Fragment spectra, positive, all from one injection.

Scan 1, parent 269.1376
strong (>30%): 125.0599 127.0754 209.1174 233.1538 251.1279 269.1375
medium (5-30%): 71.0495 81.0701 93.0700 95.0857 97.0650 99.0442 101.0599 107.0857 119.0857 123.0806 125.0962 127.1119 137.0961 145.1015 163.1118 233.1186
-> Composition C14H21O5+; not identified further. Estimated probability 0.99. Retention time: 142 s.
Peak formulas, by exact mass: m/z 269.1375 C14H21O5+ precursor; m/z 251.1279 C14H19O4+; m/z 233.1186 C14H17O3+; m/z 209.1174 C12H17O3+; m/z 163.1118 C11H15O+; m/z 145.1015 C11H13+; m/z 137.0961 C9H13O+; m/z 127.1119 C8H15O+; m/z 127.0754 C7H11O2+; m/z 125.0599 C7H9O2+; m/z 119.0857 C9H11+; m/z 107.0857 C8H11+; m/z 101.0599 C5H9O2+; m/z 99.0442 C5H7O2+; m/z 97.0650 C6H9O+; m/z 95.0857 C7H11+; m/z 93.0700 C7H9+; m/z 81.0701 C6H9+; m/z 71.0495 C4H7O+

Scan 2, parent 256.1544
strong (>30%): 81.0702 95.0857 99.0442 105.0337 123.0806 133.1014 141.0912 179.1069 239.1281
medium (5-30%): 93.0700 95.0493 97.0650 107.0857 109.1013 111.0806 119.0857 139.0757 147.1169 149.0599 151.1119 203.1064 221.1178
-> Composition C13H22NO4+; not identified further. Estimated probability 0.93. Retention time: 143 s.
Peak formulas, by exact mass: m/z 239.1281 C13H19O4+; m/z 221.1178 C13H17O3+; m/z 203.1064 C13H15O2+; m/z 179.1069 C11H15O2+; m/z 151.1119 C10H15O+; m/z 147.1169 C11H15+; m/z 141.0912 C8H13O2+; m/z 139.0757 C8H11O2+; m/z 133.1014 C10H13+; m/z 119.0857 C9H11+; m/z 111.0806 C7H11O+; m/z 109.1013 C8H13+; m/z 107.0857 C8H11+; m/z 105.0337 C7H5O+; m/z 99.0442 C5H7O2+; m/z 97.0650 C6H9O+; m/z 95.0857 C7H11+; m/z 95.0493 C6H7O+; m/z 93.0700 C7H9+; m/z 81.0702 C6H9+

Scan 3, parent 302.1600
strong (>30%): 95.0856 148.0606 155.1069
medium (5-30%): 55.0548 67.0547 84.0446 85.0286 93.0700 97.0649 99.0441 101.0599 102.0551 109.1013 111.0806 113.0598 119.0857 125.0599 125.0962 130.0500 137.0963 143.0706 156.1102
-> Likely formula C14H23NO6 ([M+H]+, ion C14H24NO6+). Likely class: Carboxylic acids and derivatives. Estimated probability 0.93. Retention time: 144 s.
Peak formulas, by exact mass: m/z 155.1069 C9H15O2+; m/z 148.0606 C5H10NO4+; m/z 143.0706 C7H11O3+; m/z 137.0963 C9H13O+; m/z 130.0500 C5H8NO3+; m/z 125.0599 C7H9O2+; m/z 119.0857 C9H11+; m/z 113.0598 C6H9O2+; m/z 111.0806 C7H11O+; m/z 109.1013 C8H13+; m/z 102.0551 C4H8NO2+; m/z 101.0599 C5H9O2+; m/z 99.0441 C5H7O2+; m/z 97.0649 C6H9O+; m/z 95.0856 C7H11+; m/z 93.0700 C7H9+; m/z 85.0286 C4H5O2+; m/z 84.0446 C4H6NO+; m/z 67.0547 C5H7+; m/z 55.0548 C4H7+

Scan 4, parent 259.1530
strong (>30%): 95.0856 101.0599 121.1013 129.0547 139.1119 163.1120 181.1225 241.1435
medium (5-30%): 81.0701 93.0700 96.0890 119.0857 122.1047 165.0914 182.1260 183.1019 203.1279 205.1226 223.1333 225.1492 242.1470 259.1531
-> Likely formula C13H22O5 ([M+H]+, ion C13H23O5+). Estimated probability 0.80. Retention time: 145 s.
Ranked candidates for C13H22O5 [M+H]+: 10-(oxiran-2-ylmethoxy)-10-oxodecanoic acid, O=C(O)CCCCCCCCC(=O)OCC1CO1 0.09; O=C1CCCCCCCCC(=O)OCC(O)CO1 (in silico) 0.03; not listed 0.88
Peak formulas, by exact mass: m/z 259.1531 C13H23O5+ precursor; m/z 241.1435 C13H21O4+; m/z 223.1333 C13H19O3+; m/z 205.1226 C13H17O2+; m/z 203.1279 C10H19O4+; m/z 183.1019 C10H15O3+; m/z 181.1225 C11H17O2+; m/z 165.0914 C10H13O2+; m/z 163.1120 C11H15O+; m/z 139.1119 C9H15O+; m/z 129.0547 C6H9O3+; m/z 121.1013 C9H13+; m/z 119.0857 C9H11+; m/z 101.0599 C5H9O2+; m/z 95.0856 C7H11+; m/z 93.0700 C7H9+; m/z 81.0701 C6H9+

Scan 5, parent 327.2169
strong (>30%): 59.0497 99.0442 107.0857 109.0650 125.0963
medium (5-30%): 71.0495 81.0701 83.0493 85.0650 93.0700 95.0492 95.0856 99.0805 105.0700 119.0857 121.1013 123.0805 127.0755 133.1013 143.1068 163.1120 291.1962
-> Composition C18H31O5+; not identified further. Estimated probability 0.96. Retention time: 145 s.
Peak formulas, by exact mass: m/z 291.1962 C18H27O3+; m/z 163.1120 C11H15O+; m/z 143.1068 C8H15O2+; m/z 133.1013 C10H13+; m/z 127.0755 C7H11O2+; m/z 121.1013 C9H13+; m/z 119.0857 C9H11+; m/z 109.0650 C7H9O+; m/z 107.0857 C8H11+; m/z 105.0700 C8H9+; m/z 99.0805 C6H11O+; m/z 99.0442 C5H7O2+; m/z 95.0856 C7H11+; m/z 95.0492 C6H7O+; m/z 93.0700 C7H9+; m/z 85.0650 C5H9O+; m/z 83.0493 C5H7O+; m/z 81.0701 C6H9+; m/z 71.0495 C4H7O+; m/z 59.0497 C3H7O+

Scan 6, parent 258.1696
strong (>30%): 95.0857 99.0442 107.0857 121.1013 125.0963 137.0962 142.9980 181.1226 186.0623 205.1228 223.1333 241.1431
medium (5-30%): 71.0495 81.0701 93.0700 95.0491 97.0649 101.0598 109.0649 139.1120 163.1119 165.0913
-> Likely formula C13H20O4 ([M+NH4]+, ion C13H24NO4+). Estimated probability 0.97. Retention time: 147 s.
Peak formulas, by exact mass: m/z 241.1431 C13H21O4+; m/z 223.1333 C13H19O3+; m/z 205.1228 C13H17O2+; m/z 181.1226 C11H17O2+; m/z 165.0913 C10H13O2+; m/z 163.1119 C11H15O+; m/z 139.1120 C9H15O+; m/z 137.0962 C9H13O+; m/z 121.1013 C9H13+; m/z 109.0649 C7H9O+; m/z 107.0857 C8H11+; m/z 101.0598 C5H9O2+; m/z 99.0442 C5H7O2+; m/z 97.0649 C6H9O+; m/z 95.0857 C7H11+; m/z 95.0491 C6H7O+; m/z 93.0700 C7H9+; m/z 81.0701 C6H9+; m/z 71.0495 C4H7O+

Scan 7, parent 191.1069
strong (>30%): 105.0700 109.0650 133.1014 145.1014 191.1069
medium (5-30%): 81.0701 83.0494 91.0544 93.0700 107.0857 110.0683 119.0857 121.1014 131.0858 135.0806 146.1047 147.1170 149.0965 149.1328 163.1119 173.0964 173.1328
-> Composition C12H15O2+; not identified further. Estimated probability 1.00. Retention time: 148 s.
Peak formulas, by exact mass: m/z 191.1069 C12H15O2+ precursor; m/z 173.0964 C12H13O+; m/z 163.1119 C11H15O+; m/z 149.0965 C10H13O+; m/z 147.1170 C11H15+; m/z 145.1014 C11H13+; m/z 135.0806 C9H11O+; m/z 133.1014 C10H13+; m/z 131.0858 C10H11+; m/z 121.1014 C9H13+; m/z 119.0857 C9H11+; m/z 109.0650 C7H9O+; m/z 107.0857 C8H11+; m/z 105.0700 C8H9+; m/z 93.0700 C7H9+; m/z 91.0544 C7H7+; m/z 83.0494 C5H7O+; m/z 81.0701 C6H9+

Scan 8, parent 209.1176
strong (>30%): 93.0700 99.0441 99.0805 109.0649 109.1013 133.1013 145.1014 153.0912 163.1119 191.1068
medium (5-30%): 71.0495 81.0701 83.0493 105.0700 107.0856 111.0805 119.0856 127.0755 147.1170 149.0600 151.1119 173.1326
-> Composition C12H17O3+; not identified further. Estimated probability 1.00. Retention time: 148 s.
Peak formulas, by exact mass: m/z 191.1068 C12H15O2+; m/z 163.1119 C11H15O+; m/z 153.0912 C9H13O2+; m/z 151.1119 C10H15O+; m/z 149.0600 C9H9O2+; m/z 147.1170 C11H15+; m/z 145.1014 C11H13+; m/z 133.1013 C10H13+; m/z 127.0755 C7H11O2+; m/z 119.0856 C9H11+; m/z 111.0805 C7H11O+; m/z 109.1013 C8H13+; m/z 109.0649 C7H9O+; m/z 107.0856 C8H11+; m/z 105.0700 C8H9+; m/z 99.0805 C6H11O+; m/z 99.0441 C5H7O2+; m/z 93.0700 C7H9+; m/z 83.0493 C5H7O+; m/z 81.0701 C6H9+; m/z 71.0495 C4H7O+

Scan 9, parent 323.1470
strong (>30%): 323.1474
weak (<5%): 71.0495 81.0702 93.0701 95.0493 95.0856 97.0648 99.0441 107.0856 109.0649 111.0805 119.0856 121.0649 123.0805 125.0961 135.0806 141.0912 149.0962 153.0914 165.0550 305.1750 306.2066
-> Composition C15H24NaO6+; not identified further. Another ion of the same compound would help confirm this. Estimated probability 0.97. Retention time: 149 s.
Peak formulas, by exact mass: m/z 323.1474 C15H24NaO6+ precursor; m/z 165.0550 C9H9O3+; m/z 153.0914 C9H13O2+; m/z 149.0962 C10H13O+; m/z 141.0912 C8H13O2+; m/z 135.0806 C9H11O+; m/z 121.0649 C8H9O+; m/z 119.0856 C9H11+; m/z 111.0805 C7H11O+; m/z 109.0649 C7H9O+; m/z 107.0856 C8H11+; m/z 99.0441 C5H7O2+; m/z 97.0648 C6H9O+; m/z 95.0856 C7H11+; m/z 95.0493 C6H7O+; m/z 93.0701 C7H9+; m/z 81.0702 C6H9+; m/z 71.0495 C4H7O+

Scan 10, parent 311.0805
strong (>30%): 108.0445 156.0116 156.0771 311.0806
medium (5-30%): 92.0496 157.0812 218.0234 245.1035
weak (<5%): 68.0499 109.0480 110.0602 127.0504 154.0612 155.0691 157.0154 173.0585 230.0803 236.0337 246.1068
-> Neutral formula C12H14N4O4S ([M+H]+); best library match Sulfadimethoxine, SMILES COc1cc(NS(=O)(=O)c2ccc(N)cc2)nc(OC)n1. Could also be Sulfadoxine (COc1ncnc(NS(=O)(=O)c2ccc(N)cc2)c1OC). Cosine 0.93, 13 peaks. Retention time: 150 s.
Peak formulas, by exact mass: m/z 311.0806 C12H15N4O4S+ precursor; m/z 245.1035 C12H13N4O2+; m/z 218.0234 C6H8N3O4S+; m/z 156.0771 C6H10N3O2+; m/z 156.0116 C6H6NO2S+; m/z 154.0612 C6H8N3O2+; m/z 127.0504 C5H7N2O2+; m/z 110.0602 C6H8NO+; m/z 108.0445 C6H6NO+; m/z 92.0496 C6H6N+

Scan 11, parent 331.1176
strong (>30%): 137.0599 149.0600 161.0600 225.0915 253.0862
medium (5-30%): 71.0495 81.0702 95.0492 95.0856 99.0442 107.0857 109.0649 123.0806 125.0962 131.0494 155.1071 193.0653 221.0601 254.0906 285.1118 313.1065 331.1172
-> Likely formula C18H18O6 ([M+H]+, ion C18H19O6+). Estimated probability 0.96. Retention time: 151 s.
Ranked candidates for C18H18O6 [M+H]+: Ficusal, COc1cc(C2Oc3c(OC)cc(C=O)cc3C2CO)ccc1O 0.08; 3,4-bis(4-hydroxy-3-methoxyphenyl)oxolan-2-one, COc1cc(C2COC(=O)C2c2ccc(O)c(OC)c2)ccc1O 0.04; not listed 0.88
Peak formulas, by exact mass: m/z 331.1172 C18H19O6+ precursor; m/z 313.1065 C18H17O5+; m/z 285.1118 C17H17O4+; m/z 253.0862 C16H13O3+; m/z 225.0915 C15H13O2+; m/z 221.0601 C15H9O2+; m/z 193.0653 C14H9O+; m/z 161.0600 C10H9O2+; m/z 149.0600 C9H9O2+; m/z 137.0599 C8H9O2+; m/z 131.0494 C9H7O+; m/z 109.0649 C7H9O+; m/z 107.0857 C8H11+; m/z 99.0442 C5H7O2+; m/z 95.0856 C7H11+; m/z 95.0492 C6H7O+; m/z 81.0702 C6H9+; m/z 71.0495 C4H7O+

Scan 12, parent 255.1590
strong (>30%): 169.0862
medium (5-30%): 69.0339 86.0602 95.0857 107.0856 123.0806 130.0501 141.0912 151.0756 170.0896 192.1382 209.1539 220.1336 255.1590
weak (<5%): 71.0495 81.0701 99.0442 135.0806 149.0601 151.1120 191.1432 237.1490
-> Composition C14H23O4+; not identified further. Estimated probability 0.99. Retention time: 151 s.
Peak formulas, by exact mass: m/z 255.1590 C14H23O4+ precursor; m/z 209.1539 C13H21O2+; m/z 169.0862 C9H13O3+; m/z 151.0756 C9H11O2+; m/z 141.0912 C8H13O2+; m/z 135.0806 C9H11O+; m/z 107.0856 C8H11+; m/z 95.0857 C7H11+; m/z 81.0701 C6H9+; m/z 71.0495 C4H7O+; m/z 69.0339 C4H5O+

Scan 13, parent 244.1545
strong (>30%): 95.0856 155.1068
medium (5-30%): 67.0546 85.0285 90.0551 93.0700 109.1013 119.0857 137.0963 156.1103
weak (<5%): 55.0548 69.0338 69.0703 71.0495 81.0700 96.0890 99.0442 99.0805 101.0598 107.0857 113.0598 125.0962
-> Composition C12H22NO4+; not identified further. Estimated probability 1.00. Retention time: 153 s.
Peak formulas, by exact mass: m/z 155.1068 C9H15O2+; m/z 137.0963 C9H13O+; m/z 119.0857 C9H11+; m/z 109.1013 C8H13+; m/z 95.0856 C7H11+; m/z 93.0700 C7H9+; m/z 90.0551 C3H8NO2+; m/z 85.0285 C4H5O2+; m/z 71.0495 C4H7O+; m/z 67.0546 C5H7+

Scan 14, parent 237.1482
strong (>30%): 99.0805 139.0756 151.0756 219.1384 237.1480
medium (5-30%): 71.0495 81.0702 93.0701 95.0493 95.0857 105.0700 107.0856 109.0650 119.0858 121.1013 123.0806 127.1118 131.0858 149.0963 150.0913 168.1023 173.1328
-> Composition C14H21O3+; not identified further. Estimated probability 1.00. Retention time: 153 s.
Peak formulas, by exact mass: m/z 237.1480 C14H21O3+ precursor; m/z 219.1384 C14H19O2+; m/z 173.1328 C13H17+; m/z 151.0756 C9H11O2+; m/z 149.0963 C10H13O+; m/z 139.0756 C8H11O2+; m/z 131.0858 C10H11+; m/z 127.1118 C8H15O+; m/z 121.1013 C9H13+; m/z 119.0858 C9H11+; m/z 109.0650 C7H9O+; m/z 107.0856 C8H11+; m/z 105.0700 C8H9+; m/z 99.0805 C6H11O+; m/z 95.0857 C7H11+; m/z 95.0493 C6H7O+; m/z 93.0701 C7H9+; m/z 81.0702 C6H9+; m/z 71.0495 C4H7O+

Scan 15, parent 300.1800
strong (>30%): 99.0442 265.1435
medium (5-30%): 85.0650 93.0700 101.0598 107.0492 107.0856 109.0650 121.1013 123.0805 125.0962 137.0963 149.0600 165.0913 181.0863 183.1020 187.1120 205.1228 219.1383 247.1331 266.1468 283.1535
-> Likely formula C15H22O5 ([M+NH4]+, ion C15H26NO5+). Estimated probability 0.99. Retention time: 154 s.
Peak formulas, by exact mass: m/z 283.1535 C15H23O5+; m/z 265.1435 C15H21O4+; m/z 247.1331 C15H19O3+; m/z 219.1383 C14H19O2+; m/z 205.1228 C13H17O2+; m/z 187.1120 C13H15O+; m/z 183.1020 C10H15O3+; m/z 181.0863 C10H13O3+; m/z 165.0913 C10H13O2+; m/z 149.0600 C9H9O2+; m/z 137.0963 C9H13O+; m/z 121.1013 C9H13+; m/z 109.0650 C7H9O+; m/z 107.0856 C8H11+; m/z 107.0492 C7H7O+; m/z 101.0598 C5H9O2+; m/z 99.0442 C5H7O2+; m/z 93.0700 C7H9+; m/z 85.0650 C5H9O+

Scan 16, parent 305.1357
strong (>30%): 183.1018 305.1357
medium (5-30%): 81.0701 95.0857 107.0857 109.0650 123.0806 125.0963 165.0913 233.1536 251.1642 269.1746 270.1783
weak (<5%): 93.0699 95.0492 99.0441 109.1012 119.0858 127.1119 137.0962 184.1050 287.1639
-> Likely formula C15H22O5 ([M+Na]+, ion C15H22NaO5+). Estimated probability 0.92. Retention time: 154 s.
Ranked candidates for C15H22O5 [M+Na]+: artemisinin, CC1CCC2C(C)C(=O)OC3OC4(C)CCC1C32OO4 0.20; not listed 0.80
Peak formulas, by exact mass: m/z 305.1357 C15H22NaO5+ precursor; m/z 183.1018 C10H15O3+; m/z 165.0913 C10H13O2+; m/z 137.0962 C9H13O+; m/z 127.1119 C8H15O+; m/z 119.0858 C9H11+; m/z 109.1012 C8H13+; m/z 109.0650 C7H9O+; m/z 107.0857 C8H11+; m/z 99.0441 C5H7O2+; m/z 95.0857 C7H11+; m/z 95.0492 C6H7O+; m/z 93.0699 C7H9+; m/z 81.0701 C6H9+

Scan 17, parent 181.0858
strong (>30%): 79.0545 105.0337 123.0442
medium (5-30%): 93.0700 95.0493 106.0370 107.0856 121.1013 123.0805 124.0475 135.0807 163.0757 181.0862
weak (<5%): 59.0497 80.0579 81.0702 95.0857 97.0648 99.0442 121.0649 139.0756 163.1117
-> Composition C10H13O3+; not identified further. Likely class: Benzene and substituted derivatives. Estimated probability 1.00. Retention time: 154 s.
Peak formulas, by exact mass: m/z 181.0862 C10H13O3+ precursor; m/z 163.0757 C10H11O2+; m/z 135.0807 C9H11O+; m/z 123.0442 C7H7O2+; m/z 121.0649 C8H9O+; m/z 107.0856 C8H11+; m/z 105.0337 C7H5O+; m/z 99.0442 C5H7O2+; m/z 95.0493 C6H7O+; m/z 93.0700 C7H9+; m/z 79.0545 C6H7+

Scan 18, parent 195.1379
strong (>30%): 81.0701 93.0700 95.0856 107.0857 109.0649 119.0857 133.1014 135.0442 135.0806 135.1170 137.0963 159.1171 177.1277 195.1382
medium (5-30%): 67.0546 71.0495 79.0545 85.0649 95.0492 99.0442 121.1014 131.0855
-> Composition C12H19O2+; not identified further. Estimated probability 1.00. Retention time: 156 s.
Peak formulas, by exact mass: m/z 195.1382 C12H19O2+ precursor; m/z 177.1277 C12H17O+; m/z 159.1171 C12H15+; m/z 137.0963 C9H13O+; m/z 135.1170 C10H15+; m/z 135.0806 C9H11O+; m/z 133.1014 C10H13+; m/z 131.0855 C10H11+; m/z 121.1014 C9H13+; m/z 119.0857 C9H11+; m/z 109.0649 C7H9O+; m/z 107.0857 C8H11+; m/z 99.0442 C5H7O2+; m/z 95.0856 C7H11+; m/z 95.0492 C6H7O+; m/z 93.0700 C7H9+; m/z 85.0649 C5H9O+; m/z 81.0701 C6H9+; m/z 79.0545 C6H7+; m/z 71.0495 C4H7O+; m/z 67.0546 C5H7+

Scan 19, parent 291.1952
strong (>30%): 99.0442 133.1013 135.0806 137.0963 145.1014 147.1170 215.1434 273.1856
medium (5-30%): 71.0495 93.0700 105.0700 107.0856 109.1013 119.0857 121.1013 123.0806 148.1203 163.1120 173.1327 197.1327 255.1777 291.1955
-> Composition C18H27O3+; not identified further. Estimated probability 1.00. Retention time: 156 s.
Peak formulas, by exact mass: m/z 291.1955 C18H27O3+ precursor; m/z 273.1856 C18H25O2+; m/z 215.1434 C15H19O+; m/z 197.1327 C15H17+; m/z 173.1327 C13H17+; m/z 163.1120 C11H15O+; m/z 147.1170 C11H15+; m/z 145.1014 C11H13+; m/z 137.0963 C9H13O+; m/z 135.0806 C9H11O+; m/z 133.1013 C10H13+; m/z 121.1013 C9H13+; m/z 119.0857 C9H11+; m/z 109.1013 C8H13+; m/z 107.0856 C8H11+; m/z 105.0700 C8H9+; m/z 99.0442 C5H7O2+; m/z 93.0700 C7H9+; m/z 71.0495 C4H7O+

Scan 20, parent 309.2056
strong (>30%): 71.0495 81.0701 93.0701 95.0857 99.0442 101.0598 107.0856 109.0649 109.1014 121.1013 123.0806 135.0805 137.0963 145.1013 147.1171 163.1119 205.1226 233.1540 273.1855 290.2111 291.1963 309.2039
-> Composition C18H29O4+; not identified further. Estimated probability 0.97. Retention time: 156 s.
Peak formulas, by exact mass: m/z 309.2039 C18H29O4+ precursor; m/z 291.1963 C18H27O3+; m/z 273.1855 C18H25O2+; m/z 233.1540 C15H21O2+; m/z 205.1226 C13H17O2+; m/z 163.1119 C11H15O+; m/z 147.1171 C11H15+; m/z 145.1013 C11H13+; m/z 137.0963 C9H13O+; m/z 135.0805 C9H11O+; m/z 121.1013 C9H13+; m/z 109.1014 C8H13+; m/z 109.0649 C7H9O+; m/z 107.0856 C8H11+; m/z 101.0598 C5H9O2+; m/z 99.0442 C5H7O2+; m/z 95.0857 C7H11+; m/z 93.0701 C7H9+; m/z 81.0701 C6H9+; m/z 71.0495 C4H7O+

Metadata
Species: Homo sapiens
Instrument: Q Exactive
Sample: method: C18 reverse phase, positive ESI, Q Exactive; material: oral cavity swab; extract: ethanol-water (9:1); time: day 1
Tags: SEED, untargeted metabolomics, fecal
Accession: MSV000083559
